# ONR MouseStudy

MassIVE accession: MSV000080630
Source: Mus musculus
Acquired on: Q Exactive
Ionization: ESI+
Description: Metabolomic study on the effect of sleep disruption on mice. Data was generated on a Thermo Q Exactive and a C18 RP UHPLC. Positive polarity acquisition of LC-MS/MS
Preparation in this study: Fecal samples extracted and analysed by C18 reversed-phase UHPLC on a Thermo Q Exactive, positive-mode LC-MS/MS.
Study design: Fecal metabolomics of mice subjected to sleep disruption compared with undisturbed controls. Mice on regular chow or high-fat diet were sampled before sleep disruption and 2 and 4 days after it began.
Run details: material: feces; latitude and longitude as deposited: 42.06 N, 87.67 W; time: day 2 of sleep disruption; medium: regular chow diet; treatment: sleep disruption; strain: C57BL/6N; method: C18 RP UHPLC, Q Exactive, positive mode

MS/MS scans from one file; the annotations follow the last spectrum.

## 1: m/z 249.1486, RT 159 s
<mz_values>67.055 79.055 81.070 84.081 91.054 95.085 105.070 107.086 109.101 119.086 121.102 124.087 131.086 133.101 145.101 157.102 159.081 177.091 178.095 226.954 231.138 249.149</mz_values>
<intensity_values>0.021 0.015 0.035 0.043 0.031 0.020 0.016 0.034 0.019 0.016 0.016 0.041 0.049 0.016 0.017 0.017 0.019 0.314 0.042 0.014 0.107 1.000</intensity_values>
<ion>"C5H7+" "C6H7+" "C6H9+" "" "C7H7+" "C7H11+" "C8H9+" "C8H11+" "C8H13+" "C9H11+" "C9H13+" "" "C10H11+" "C10H13+" "C11H13+" "C12H13+" "C11H11O+" "C11H13O2+" "" "" "C15H19O2+" "C15H21O3+ precursor"</ion>
## 2: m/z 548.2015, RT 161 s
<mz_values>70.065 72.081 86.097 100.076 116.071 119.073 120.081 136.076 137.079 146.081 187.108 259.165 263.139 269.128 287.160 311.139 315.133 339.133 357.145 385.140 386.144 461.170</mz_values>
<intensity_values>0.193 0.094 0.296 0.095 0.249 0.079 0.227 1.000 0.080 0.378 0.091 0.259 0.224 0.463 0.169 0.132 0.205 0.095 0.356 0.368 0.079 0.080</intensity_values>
<ion>"C4H8N+" "C4H10N+" "C5H12N+" "C5H10NO+" "C5H10NO2+" "" "C8H10N+" "C8H10NO+" "" "C6H12NO3+" "C8H15N2O3+" "" "C14H19N2O3+" "C16H17N2O2+" "" "C18H19N2O3+" "C17H19N2O4+" "C19H19N2O4+" "C19H21N2O5+" "C20H21N2O6+" "" "C26H25N2O6+"</ion>
## 3: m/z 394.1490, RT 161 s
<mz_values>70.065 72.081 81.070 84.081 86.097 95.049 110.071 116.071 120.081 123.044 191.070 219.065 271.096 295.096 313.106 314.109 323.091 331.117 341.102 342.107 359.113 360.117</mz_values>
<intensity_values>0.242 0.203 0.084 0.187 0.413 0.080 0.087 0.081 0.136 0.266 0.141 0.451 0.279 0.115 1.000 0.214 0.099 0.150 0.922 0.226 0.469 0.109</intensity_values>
<ion>"" "" "C6H9+" "" "" "C6H7O+" "" "" "" "C7H7O2+" "C11H11O3+" "C12H11O4+" "C16H15O4+" "C18H15O4+" "C18H17O5+" "" "C19H15O5+" "C18H19O6+" "C19H17O6+" "" "C19H19O7+" ""</ion>
## 4: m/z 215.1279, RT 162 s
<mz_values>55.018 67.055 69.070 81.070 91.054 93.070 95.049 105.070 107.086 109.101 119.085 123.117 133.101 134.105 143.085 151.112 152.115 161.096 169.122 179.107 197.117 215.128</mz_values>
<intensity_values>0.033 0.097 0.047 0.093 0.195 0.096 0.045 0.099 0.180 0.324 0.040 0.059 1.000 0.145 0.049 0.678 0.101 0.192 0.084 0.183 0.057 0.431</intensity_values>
<ion>"" "C5H7+" "C5H9+" "C6H9+" "C7H7+" "C7H9+" "C6H7O+" "C8H9+" "C8H11+" "C8H13+" "" "C9H15+" "C10H13+" "" "C11H11+" "C10H15O+" "" "C11H13O+" "C10H17O2+" "C11H15O2+" "C11H17O3+" "C11H19O4+ precursor"</ion>
## 5: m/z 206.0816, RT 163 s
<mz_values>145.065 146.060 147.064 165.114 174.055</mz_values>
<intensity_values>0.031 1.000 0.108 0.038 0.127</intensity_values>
<ion>"" "C9H8NO+" "" "" "C10H8NO2+"</ion>
## 6: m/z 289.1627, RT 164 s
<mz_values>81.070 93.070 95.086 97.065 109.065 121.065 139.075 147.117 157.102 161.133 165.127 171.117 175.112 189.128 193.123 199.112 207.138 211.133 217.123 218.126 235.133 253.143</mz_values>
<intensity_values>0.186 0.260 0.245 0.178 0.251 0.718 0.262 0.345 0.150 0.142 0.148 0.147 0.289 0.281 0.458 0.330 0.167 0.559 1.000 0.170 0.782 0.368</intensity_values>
<ion>"C6H9+" "C7H9+" "C7H11+" "C6H9O+" "C7H9O+" "C8H9O+" "C8H11O2+" "C11H15+" "C12H13+" "C12H17+" "C11H17O+" "C13H15+" "C12H15O+" "C13H17O+" "C12H17O2+" "C14H15O+" "C13H19O2+" "C12H19O3+" "C14H17O2+" "" "C14H19O3+" "C14H21O4+"</ion>
## 7: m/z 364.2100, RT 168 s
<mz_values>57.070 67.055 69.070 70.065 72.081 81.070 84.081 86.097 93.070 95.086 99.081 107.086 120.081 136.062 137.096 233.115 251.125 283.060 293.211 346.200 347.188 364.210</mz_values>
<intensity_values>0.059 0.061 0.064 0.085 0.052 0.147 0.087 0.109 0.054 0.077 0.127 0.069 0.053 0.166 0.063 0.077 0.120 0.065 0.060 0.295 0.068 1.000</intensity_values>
<ion>"C4H9+" "C5H7+" "C5H9+" "C4H8N+" "C4H10N+" "C6H9+" "C5H10N+" "C5H12N+" "C7H9+" "C7H11+" "C6H11O+" "C8H11+" "C8H10N+" "C4H10NO4+" "C9H13O+" "C12H18NaO3+" "C12H20NaO4+" "" "" "C18H29NNaO4+" "" "C18H31NNaO5+ precursor"</ion>
## 8: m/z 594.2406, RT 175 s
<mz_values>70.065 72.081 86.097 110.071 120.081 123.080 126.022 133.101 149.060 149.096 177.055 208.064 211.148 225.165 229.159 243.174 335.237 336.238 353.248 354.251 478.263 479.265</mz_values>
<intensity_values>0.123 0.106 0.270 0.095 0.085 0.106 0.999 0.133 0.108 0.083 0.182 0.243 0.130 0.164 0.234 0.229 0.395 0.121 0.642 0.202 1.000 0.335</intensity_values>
<ion>"C4H8N+" "C4H10N+" "C5H12N+" "" "C8H10N+" "C8H11O+" "C2H8NO3S+" "C10H13+" "C9H9O2+" "C10H13O+" "C10H9O3+" "C7H14NO4S+" "C16H19+" "C17H21+" "C16H21O+" "C17H23O+" "C24H31O+" "" "C24H33O2+" "" "" ""</ion>
## 9: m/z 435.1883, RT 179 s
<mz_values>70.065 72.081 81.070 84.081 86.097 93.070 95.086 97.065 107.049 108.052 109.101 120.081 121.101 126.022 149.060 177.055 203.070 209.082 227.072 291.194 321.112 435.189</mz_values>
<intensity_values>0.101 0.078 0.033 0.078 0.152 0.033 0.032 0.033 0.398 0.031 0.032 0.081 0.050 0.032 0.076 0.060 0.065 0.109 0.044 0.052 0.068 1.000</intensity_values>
<ion>"C4H8N+" "C4H10N+" "C6H9+" "C5H10N+" "C5H12N+" "C7H9+" "C7H11+" "C6H9O+" "C7H7O+" "" "C8H13+" "C8H10N+" "C9H13+" "" "C9H9O2+" "C10H9O3+" "C12H11O3+" "C11H13O4+" "C14H11O3+" "" "" "C23H28N2NaO5+ precursor"</ion>
## 10: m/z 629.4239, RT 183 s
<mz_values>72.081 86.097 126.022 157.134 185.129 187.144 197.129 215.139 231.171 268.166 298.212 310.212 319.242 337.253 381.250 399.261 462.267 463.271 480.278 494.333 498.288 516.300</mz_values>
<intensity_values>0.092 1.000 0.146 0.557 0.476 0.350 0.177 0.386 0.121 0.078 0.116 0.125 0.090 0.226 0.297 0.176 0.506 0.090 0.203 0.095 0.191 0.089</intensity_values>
<ion>"C4H10N+" "C5H12N+" "" "C8H17N2O+" "C9H17N2O2+" "C9H19N2O2+" "C10H17N2O2+" "C10H19N2O3+" "C11H23N2O3+" "C13H22N3O3+" "C15H28N3O3+" "C16H28N3O3+" "C24H31+" "C24H33O+" "" "C19H35N4O5+" "" "" "" "C25H44N5O5+" "" "C23H42N5O8+"</ion>
## 11: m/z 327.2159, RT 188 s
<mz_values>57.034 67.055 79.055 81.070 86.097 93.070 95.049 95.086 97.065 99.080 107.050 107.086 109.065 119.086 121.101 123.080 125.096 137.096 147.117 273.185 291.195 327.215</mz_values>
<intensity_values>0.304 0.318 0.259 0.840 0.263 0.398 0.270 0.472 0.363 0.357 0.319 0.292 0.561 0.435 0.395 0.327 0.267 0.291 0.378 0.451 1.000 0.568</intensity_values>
<ion>"C3H5O+" "C5H7+" "C6H7+" "C6H9+" "" "C7H9+" "C6H7O+" "C7H11+" "C6H9O+" "C6H11O+" "C7H7O+" "C8H11+" "C7H9O+" "C9H11+" "C9H13+" "C8H11O+" "C8H13O+" "C9H13O+" "C11H15+" "C18H25O2+" "C18H27O3+" "C18H31O5+ precursor"</ion>
## 12: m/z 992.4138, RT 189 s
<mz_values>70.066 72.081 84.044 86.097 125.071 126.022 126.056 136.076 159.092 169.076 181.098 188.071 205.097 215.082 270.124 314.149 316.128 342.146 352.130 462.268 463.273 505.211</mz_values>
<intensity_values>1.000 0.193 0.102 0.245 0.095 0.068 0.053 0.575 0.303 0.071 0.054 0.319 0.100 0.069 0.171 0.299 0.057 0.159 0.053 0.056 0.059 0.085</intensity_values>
<ion>"C4H8N+" "C4H10N+" "C4H6NO+" "C5H12N+" "C6H9N2O+" "" "C6H8NO2+" "C8H10NO+" "C10H11N2+" "C11H9N2+" "C9H13N2O2+" "C11H10NO2+" "C11H13N2O2+" "C12H11N2O2+" "C15H16N3O2+" "" "" "" "" "" "" ""</ion>
## 13: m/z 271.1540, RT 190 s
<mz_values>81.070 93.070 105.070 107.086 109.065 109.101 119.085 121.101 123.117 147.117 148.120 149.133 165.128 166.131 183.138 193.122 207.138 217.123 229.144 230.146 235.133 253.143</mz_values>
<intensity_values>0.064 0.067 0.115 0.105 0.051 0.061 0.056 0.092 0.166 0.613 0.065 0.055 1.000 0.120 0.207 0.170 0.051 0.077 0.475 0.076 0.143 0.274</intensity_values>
<ion>"C6H9+" "C7H9+" "C8H9+" "C8H11+" "C7H9O+" "C8H13+" "C9H11+" "C9H13+" "C9H15+" "C11H15+" "" "C11H17+" "C11H17O+" "" "C11H19O2+" "C12H17O2+" "C13H19O2+" "C14H17O2+" "C12H21O4+" "" "C14H19O3+" "C14H21O4+"</ion>
## 14: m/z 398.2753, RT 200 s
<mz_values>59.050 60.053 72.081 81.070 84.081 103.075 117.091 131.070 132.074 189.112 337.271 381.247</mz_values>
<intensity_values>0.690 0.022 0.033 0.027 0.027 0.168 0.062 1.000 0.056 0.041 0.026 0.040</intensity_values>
<ion>"C3H7O+" "" "" "" "" "C5H11O2+" "C6H13O2+" "C6H11O3+" "" "C9H17O4+" "" "C18H37O8+"</ion>
## 15: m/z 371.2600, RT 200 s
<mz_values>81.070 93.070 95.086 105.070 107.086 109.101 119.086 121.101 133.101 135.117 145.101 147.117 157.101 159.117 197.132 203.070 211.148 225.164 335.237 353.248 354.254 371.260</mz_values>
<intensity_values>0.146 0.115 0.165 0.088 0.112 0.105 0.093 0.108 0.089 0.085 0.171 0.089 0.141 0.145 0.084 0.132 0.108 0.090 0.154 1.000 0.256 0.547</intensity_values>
<ion>"C6H9+" "C7H9+" "C7H11+" "C8H9+" "C8H11+" "C8H13+" "C9H11+" "C9H13+" "C10H13+" "C10H15+" "C11H13+" "C11H15+" "C12H13+" "C12H15+" "C15H17+" "" "C16H19+" "C17H21+" "C24H31O+" "C24H33O2+" "" "C24H35O3+ precursor"</ion>
## 16: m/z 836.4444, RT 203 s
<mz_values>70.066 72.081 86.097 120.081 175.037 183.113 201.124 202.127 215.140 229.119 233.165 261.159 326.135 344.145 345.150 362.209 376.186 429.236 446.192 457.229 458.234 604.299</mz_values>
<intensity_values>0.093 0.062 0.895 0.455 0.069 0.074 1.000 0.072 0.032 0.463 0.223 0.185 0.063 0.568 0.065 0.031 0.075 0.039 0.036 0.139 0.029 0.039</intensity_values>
<ion>"C4H8N+" "C4H10N+" "C5H12N+" "C8H10N+" "" "C9H15N2O2+" "C9H17N2O3+" "" "" "" "C14H21N2O+" "C15H21N2O2+" "" "" "" "" "" "" "" "" "" ""</ion>
## 17: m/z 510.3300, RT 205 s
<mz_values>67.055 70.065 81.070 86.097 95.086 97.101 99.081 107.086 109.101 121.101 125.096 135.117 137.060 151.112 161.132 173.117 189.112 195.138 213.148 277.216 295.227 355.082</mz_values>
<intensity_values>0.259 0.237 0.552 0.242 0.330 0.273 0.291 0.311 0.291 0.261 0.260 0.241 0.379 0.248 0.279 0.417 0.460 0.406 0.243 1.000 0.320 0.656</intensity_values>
<ion>"C5H7+" "" "C6H9+" "" "C7H11+" "C7H13+" "C6H11O+" "C8H11+" "C8H13+" "C9H13+" "C8H13O+" "C10H15+" "C8H9O2+" "C10H15O+" "C12H17+" "C9H17O3+" "C9H17O4+" "C12H19O2+" "C12H21O3+" "C18H29O2+" "" ""</ion>
## 18: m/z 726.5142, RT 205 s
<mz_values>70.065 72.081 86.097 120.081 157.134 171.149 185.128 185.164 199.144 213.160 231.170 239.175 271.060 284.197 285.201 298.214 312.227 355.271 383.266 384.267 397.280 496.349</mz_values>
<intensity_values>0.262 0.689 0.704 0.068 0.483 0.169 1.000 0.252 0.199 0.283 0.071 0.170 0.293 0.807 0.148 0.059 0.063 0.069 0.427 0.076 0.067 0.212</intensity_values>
<ion>"C4H8N+" "C4H10N+" "C5H12N+" "C8H10N+" "C8H17N2O+" "C9H19N2O+" "C9H17N2O2+" "C10H21N2O+" "C10H19N2O2+" "C11H21N2O2+" "C11H23N2O3+" "C13H23N2O2+" "" "C14H26N3O3+" "" "C15H28N3O3+" "C16H30N3O3+" "C18H35N4O3+" "" "" "" ""</ion>
## 19: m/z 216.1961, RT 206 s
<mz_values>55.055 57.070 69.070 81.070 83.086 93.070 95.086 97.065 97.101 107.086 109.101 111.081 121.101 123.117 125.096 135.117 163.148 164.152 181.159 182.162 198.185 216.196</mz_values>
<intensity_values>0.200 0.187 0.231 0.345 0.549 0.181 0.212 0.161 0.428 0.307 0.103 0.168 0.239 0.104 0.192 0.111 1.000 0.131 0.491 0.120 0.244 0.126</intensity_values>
<ion>"C4H7+" "C4H9+" "C5H9+" "C6H9+" "C6H11+" "C7H9+" "C7H11+" "C6H9O+" "C7H13+" "C8H11+" "C8H13+" "C7H11O+" "C9H13+" "C9H15+" "" "C10H15+" "C12H19+" "" "C12H21O+" "" "C12H24NO+" "C12H26NO2+ precursor"</ion>
## 20: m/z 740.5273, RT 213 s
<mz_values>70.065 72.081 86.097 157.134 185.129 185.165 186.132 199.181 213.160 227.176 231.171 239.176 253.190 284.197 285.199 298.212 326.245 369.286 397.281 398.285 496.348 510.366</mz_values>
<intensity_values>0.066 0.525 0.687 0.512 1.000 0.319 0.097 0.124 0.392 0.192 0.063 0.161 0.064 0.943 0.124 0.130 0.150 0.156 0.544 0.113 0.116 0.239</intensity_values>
<ion>"C4H8N+" "C4H10N+" "C5H12N+" "C8H17N2O+" "C9H17N2O2+" "C10H21N2O+" "" "C11H23N2O+" "C11H21N2O2+" "C12H23N2O2+" "C11H23N2O3+" "C13H23N2O2+" "C14H25N2O2+" "C14H26N3O3+" "" "C15H28N3O3+" "C17H32N3O3+" "C19H37N4O3+" "" "" "" "C26H48N5O5+"</ion>
## 21: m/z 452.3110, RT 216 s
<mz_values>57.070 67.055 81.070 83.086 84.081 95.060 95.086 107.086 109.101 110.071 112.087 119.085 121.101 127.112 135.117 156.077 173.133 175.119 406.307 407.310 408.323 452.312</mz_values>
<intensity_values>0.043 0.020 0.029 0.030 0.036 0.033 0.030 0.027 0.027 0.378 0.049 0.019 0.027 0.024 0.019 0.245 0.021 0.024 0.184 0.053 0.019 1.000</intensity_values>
<ion>"C4H9+" "C5H7+" "C6H9+" "C6H11+" "C5H10N+" "C5H7N2+" "C7H11+" "C8H11+" "C8H13+" "C5H8N3+" "C5H10N3+" "C9H11+" "C9H13+" "C8H15O+" "C10H15+" "C6H10N3O2+" "C13H17+" "" "C23H40N3O3+" "" "C23H42N3O3+" "C24H42N3O5+ precursor"</ion>
## 22: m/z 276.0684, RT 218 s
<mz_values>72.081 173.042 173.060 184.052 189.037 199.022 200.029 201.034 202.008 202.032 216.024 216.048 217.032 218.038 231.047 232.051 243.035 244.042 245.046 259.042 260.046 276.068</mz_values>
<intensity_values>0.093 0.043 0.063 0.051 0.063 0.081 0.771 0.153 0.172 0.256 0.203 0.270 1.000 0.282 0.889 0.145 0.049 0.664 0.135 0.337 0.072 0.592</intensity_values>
<ion>"" "C11H9S+" "C11H9O2+" "" "C11H9OS+" "C12H7OS+" "" "" "" "" "" "C12H10NOS+" "C12H9O2S+" "" "C13H11O2S+" "" "" "C13H10NO2S+" "" "C14H11O3S+" "" "C14H14NO3S+ precursor"</ion>
## 23: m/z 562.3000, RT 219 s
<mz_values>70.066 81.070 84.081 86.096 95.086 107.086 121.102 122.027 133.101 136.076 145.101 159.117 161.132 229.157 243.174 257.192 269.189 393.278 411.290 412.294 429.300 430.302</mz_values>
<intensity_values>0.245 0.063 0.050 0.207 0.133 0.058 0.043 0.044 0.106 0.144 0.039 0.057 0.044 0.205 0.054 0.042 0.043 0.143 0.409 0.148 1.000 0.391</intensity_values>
<ion>"" "C6H9+" "" "" "C7H11+" "C8H11+" "C9H13+" "" "C10H13+" "" "" "C12H15+" "C12H17+" "" "C17H23O+" "" "C19H25O+" "" "C24H43O3S+" "" "C24H45O4S+" ""</ion>
## 24: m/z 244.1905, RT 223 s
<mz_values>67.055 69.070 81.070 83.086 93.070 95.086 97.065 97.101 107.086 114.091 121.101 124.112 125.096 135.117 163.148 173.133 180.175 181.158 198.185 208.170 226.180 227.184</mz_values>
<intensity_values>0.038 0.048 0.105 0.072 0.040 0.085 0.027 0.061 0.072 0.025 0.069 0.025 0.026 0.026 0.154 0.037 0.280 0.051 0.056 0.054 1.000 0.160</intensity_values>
<ion>"" "C5H9+" "C6H9+" "C6H11+" "" "C7H11+" "" "C7H13+" "C8H11+" "" "C9H13+" "" "" "" "C12H19+" "" "C12H22N+" "C12H21O+" "C12H24NO+" "C13H22NO+" "C13H24NO2+" ""</ion>
## 25: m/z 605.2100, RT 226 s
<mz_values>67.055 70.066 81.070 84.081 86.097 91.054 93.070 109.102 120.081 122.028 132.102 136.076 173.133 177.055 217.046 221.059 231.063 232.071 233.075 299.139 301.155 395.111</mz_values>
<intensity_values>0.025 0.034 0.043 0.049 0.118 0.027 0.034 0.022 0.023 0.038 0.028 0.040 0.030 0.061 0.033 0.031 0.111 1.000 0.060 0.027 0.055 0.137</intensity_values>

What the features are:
1 (249.1486): Level 4: C15H21O3+.
2 (548.2015): Ion C29H30N3O8+, likely [M+H]+ of C29H29N3O8; structure open.
Chance of each structure for C29H29N3O8 [M+H]+: CC(=O)NC1Cc2cccc(c2)Oc2cc(ccc2O)CC(C(=O)O)NC(=O)C(Cc2ccc(O)cc2)NC1=O: 0.36; CC(=O)NC1Cc2ccc(cc2)Oc2cc(ccc2O)CC(C(=O)O)N=C(O)C(Cc2ccc(O)cc2)N=C1O: 0.20; other: 0.44
3 (394.1490): Composition C19H24NO8+; not identified further.
4 (215.1279): Composition C11H19O4+; not identified further.
5 (206.0816): Ion C11H12NO3+, likely [M+H]+ of C11H11NO3; structure open. Estimated probability 0.98.
Chance of each structure for C11H11NO3 [M+H]+: Methyl oxindole-3-acetate, COC(=O)CC1C(=O)Nc2ccccc21: 0.40; other: 0.60
6 (289.1627): Ion C14H25O6+, likely [M+H]+ of C14H24O6; structure open. Estimated probability 0.99.
Chance of each structure for C14H24O6 [M+H]+: 3,10-dihydroxy-4,9-dimethyldodec-6-enedioic acid, CC(CC=CCC(C)C(O)CC(=O)O)C(O)CC(=O)O: 0.30; other: 0.70
7 (364.2100): Ion C18H31NNaO5+, likely [M+Na]+ of C18H31NO5; structure open.
8 (594.2406): Ion C26H44NO10S2+, likely [M+H]+ of C26H43NO10S2; structure open.
Chance of each structure for C26H43NO10S2 [M+H]+: CC(CCC(=O)NCCS(=O)(=O)O)C1CCC2C3C(OS(=O)(=O)O)CC4CC(=O)CCC4(C)C3CC(O)C12C (in silico): 0.08; CC(CCC(=O)NCCS(=O)(=O)O)C1CCC2C3C(O)C=C4CC(OS(=O)(=O)O)CCC4(C)C3CC(O)C12C: 0.07; CC(CCC(=O)NCCS(=O)(=O)O)C1CCC2C3C(O)CC4CC(=O)CCC4(C)C3CC(OS(=O)(=O)O)C12C (in silico): 0.06; other: 0.79
9 (435.1883): Ion C23H28N2NaO5+, likely [M+Na]+ of C23H28N2O5; structure open. Another ion of the same compound would help confirm this. Estimated probability 0.90.
10 (629.4239): Ion C30H57N6O8+, likely [M+H]+ of C30H56N6O8; structure open. Estimated probability 0.94.
11 (327.2159): Precursor ion composition C18H31O5+; no structure assigned.
12 (992.4138): Legumenin, CC(C)C1NC(=O)C2NC(=O)C(Cc3ccc(O)cc3)NC(=O)C3CCCN3C(=O)C3CC(Oc4ccc(cc4)CC(NC1=O)C(=O)NC(C(C)O)C(=O)NC(C(=O)O)Cc1cn2c2ccccc12)C(=O)N3 or a close isomer (C50H57N9O13, [M+H]+). Estimated probability 0.90.
Chance of each structure for C50H57N9O13 [M+H]+: Legumenin, CC(C)C1NC(=O)C2NC(=O)C(Cc3ccc(O)cc3)NC(=O)C3CCCN3C(=O)C3CC(Oc4ccc(cc4)CC(NC1=O)C(=O)NC(C(C)O)C(=O)NC(C(=O)O)Cc1cn2c2ccccc12)C(=O)N3: 0.39; other: 0.61
13 (271.1540): Ion C14H23O5+, likely [M+H]+ of C14H22O5; structure open. Estimated probability 0.92.
14 (398.2753): Ion C18H40NO8+, likely [M+NH4]+ of C18H36O8; structure open. Estimated probability 0.99.
Chance of each structure for C18H36O8 [M+NH4]+: CC(O)COC(C)COC(C)COC(C)COC(C)COC(C)C(=O)O (in silico): 0.20; CC(O)COC(C)COC(C)COC(C)C(=O)OC(C)COC(C)CO: 0.03; other: 0.77
15 (371.2600): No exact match. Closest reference: ChenoDeoxyCholic acid, CC(CCC(=O)O)C1CCC2C3C(O)CC4CC(O)CCC4(C)C3CCC12C ([M+H-H2O]+ 375.2894), shifted by -4.0313 (-H4). 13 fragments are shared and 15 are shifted. That gives C24H35O3+. Treat the relationship as a lead only.
16 (836.4444): Ion C39H62N7O13+, likely [M+H]+ of C39H61N7O13; structure open. Class: Polypeptides.
17 (510.3300): Composition C24H48NO10+; not identified further. Estimated probability 0.90.
18 (726.5142): Ion C36H68N7O8+, likely [M+H]+ of C36H67N7O8; structure open.
19 (216.1961): Composition C12H26NO2+; not identified further. Class: Fatty Acyls. Estimated probability 1.00.
20 (740.5273): Ion C37H70N7O8+, likely [M+H]+ of C37H69N7O8; structure open.
21 (452.3110): Ion C24H42N3O5+, likely [M+H]+ of C24H41N3O5; structure open. Class: Carboxylic acids and derivatives.
Chance of each structure for C24H41N3O5 [M+H]+: O=C(O)CCCCCCCCCCCCCCCCC(=O)NC(Cc1cnc[nH]1)C(=O)O (in silico): 0.12; O=C(CCCCCCCC1OC1CCCCCCCCO)NC(Cc1cnc[nH]1)C(=O)O (in silico): 0.04; other: 0.84
22 (276.0684): Composition C14H14NO3S+; not identified further. Estimated probability 0.90.
23 (562.3000): Composition C27H48NO9S+; not identified further. Estimated probability 0.92.
24 (244.1905): Ion C13H26NO3+, likely [M+H]+ of C13H25NO3; structure open. Class: Fatty Acyls. Estimated probability 0.98.
Chance of each structure for C13H25NO3 [M+H]+: 13-amino-13-oxotridecanoic acid, NC(=O)CCCCCCCCCCCC(=O)O (in silico): 0.21; other: 0.79
25 (605.2100): No annotation.
